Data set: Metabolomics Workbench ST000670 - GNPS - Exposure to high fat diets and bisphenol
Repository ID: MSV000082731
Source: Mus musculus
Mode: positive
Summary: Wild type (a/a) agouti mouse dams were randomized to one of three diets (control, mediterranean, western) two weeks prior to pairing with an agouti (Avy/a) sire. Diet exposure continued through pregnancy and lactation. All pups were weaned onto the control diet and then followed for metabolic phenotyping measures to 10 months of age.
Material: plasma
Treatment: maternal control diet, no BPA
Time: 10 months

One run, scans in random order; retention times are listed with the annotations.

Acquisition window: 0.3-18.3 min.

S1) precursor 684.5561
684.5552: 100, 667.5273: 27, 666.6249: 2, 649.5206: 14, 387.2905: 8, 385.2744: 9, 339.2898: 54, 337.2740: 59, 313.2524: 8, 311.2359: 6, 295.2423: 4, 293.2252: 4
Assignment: [M+NH4]+ of DG 40:7, C43H70O5 (rule-based lipid annotation). Only the total of carbons and double bonds is known. Elutes at 7.5 min.
Peak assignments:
- m/z 293.2252 C22H29+
- m/z 295.2423 C22H31+
- m/z 311.2359 C22H31O+
- m/z 313.2524 C22H33O+
- m/z 337.2740 C21H37O3+
- m/z 339.2898 C21H39O3+
- m/z 385.2744 C25H37O3+
- m/z 387.2905 C25H39O3+
- m/z 649.5206 C43H69O4+ (loss of H2O + NH3)
- m/z 667.5273 C43H71O5+ (loss of NH3)
- m/z 684.5552 C43H74NO5+ precursor

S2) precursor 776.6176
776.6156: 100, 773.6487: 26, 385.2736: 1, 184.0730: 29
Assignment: PC 35:0, C43H86NO8P, [M+H]+; phosphatidylcholine by its class-specific fragments. Sum composition; the individual chains are not resolved. Elutes at 7.6 min.
Peak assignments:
- m/z 184.0730 C5H15NO4P+
- m/z 776.6156 C43H87NO8P+ precursor

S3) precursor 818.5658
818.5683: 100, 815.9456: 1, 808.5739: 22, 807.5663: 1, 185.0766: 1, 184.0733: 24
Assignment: Ion formula probably C47H81NO8P+. Class: Glycerophospholipids. Confidence 0.78. Elutes at 6.0 min.
Peak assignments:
- m/z 184.0733 C5H15NO4P+
- m/z 818.5683 C47H81NO8P+ precursor

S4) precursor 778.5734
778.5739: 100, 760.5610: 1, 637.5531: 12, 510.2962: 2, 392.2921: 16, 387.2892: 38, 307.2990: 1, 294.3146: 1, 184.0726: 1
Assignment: Composition C45H81NO7P+; not identified further. Confidence 1.00. Elutes at 7.6 min.
Peak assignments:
- m/z 387.2892 C25H39O3+
- m/z 392.2921 C20H43NO4P+
- m/z 510.2962 C27H45NO6P+
- m/z 778.5739 C45H81NO7P+ precursor

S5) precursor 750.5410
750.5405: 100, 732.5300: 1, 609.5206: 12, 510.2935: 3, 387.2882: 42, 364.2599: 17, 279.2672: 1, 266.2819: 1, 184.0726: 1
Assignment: Ion C43H77NO7P+, likely [M+H]+ of C43H76NO7P; structure open. Class: Glycerophospholipids. Confidence 0.98. Elutes at 7.0 min.
Peak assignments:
- m/z 364.2599 C18H39NO4P+
- m/z 387.2882 C25H39O3+
- m/z 750.5405 C43H77NO7P+ precursor

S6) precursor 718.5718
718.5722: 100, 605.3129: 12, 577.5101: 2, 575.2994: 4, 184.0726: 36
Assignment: ether phosphatidylcholine; PC O-32:1; C40H80NO7P; [M+H]+. Elutes at 6.6 min.
Peak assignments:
- m/z 184.0726 C5H15NO4P+
- m/z 718.5722 C40H81NO7P+ precursor

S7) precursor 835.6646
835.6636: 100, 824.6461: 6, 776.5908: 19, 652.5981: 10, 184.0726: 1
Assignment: Ion C47H93N2NaO6P+, likely [M+Na]+ of C47H93N2O6P; structure open. Class: Sphingolipids. Confidence 0.94. Elutes at 7.8 min.
Peak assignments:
- m/z 776.5908 C44H84NNaO6P+ (loss of C3H9N)
- m/z 835.6636 C47H93N2NaO6P+ precursor

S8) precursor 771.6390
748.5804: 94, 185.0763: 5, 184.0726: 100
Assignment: [M+H]+ of SM 39:2;O2, C44H87N2O6P (rule-based lipid annotation). Only the total of carbons and double bonds is known. Elutes at 6.9 min.
Peak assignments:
- m/z 184.0726 C5H15NO4P+

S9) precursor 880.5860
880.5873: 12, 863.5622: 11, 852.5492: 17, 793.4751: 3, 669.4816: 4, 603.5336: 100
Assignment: [M+NH4]+ of PI 36:2, C45H83O13P (rule-based lipid annotation). Only the total of carbons and double bonds is known. Elutes at 5.9 min.
Peak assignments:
- m/z 603.5336 C39H71O4+
- m/z 863.5622 C45H84O13P+ (loss of NH3)
- m/z 880.5873 C45H87NO13P+ precursor

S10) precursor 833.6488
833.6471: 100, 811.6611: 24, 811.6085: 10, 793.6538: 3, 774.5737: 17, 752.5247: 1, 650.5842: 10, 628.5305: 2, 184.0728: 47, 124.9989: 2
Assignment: Composition C47H91N2NaO6P+; not identified further. Class: Sphingolipids. Confidence 0.95. Elutes at 7.4 min.
Peak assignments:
- m/z 774.5737 C44H82NNaO6P+ (loss of C3H9N)
- m/z 833.6471 C47H91N2NaO6P+ precursor

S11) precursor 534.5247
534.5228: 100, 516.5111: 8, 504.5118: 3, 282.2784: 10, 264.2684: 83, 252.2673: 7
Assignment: Composition C35H68NO2+; not identified further. Class: Sphingolipids. Confidence 1.00. Elutes at 7.2 min.
Peak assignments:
- m/z 252.2673 C17H34N+
- m/z 264.2684 C18H34N+
- m/z 282.2784 C18H36NO+
- m/z 516.5111 C35H66NO+ (loss of H2O)
- m/z 534.5228 C35H68NO2+ precursor
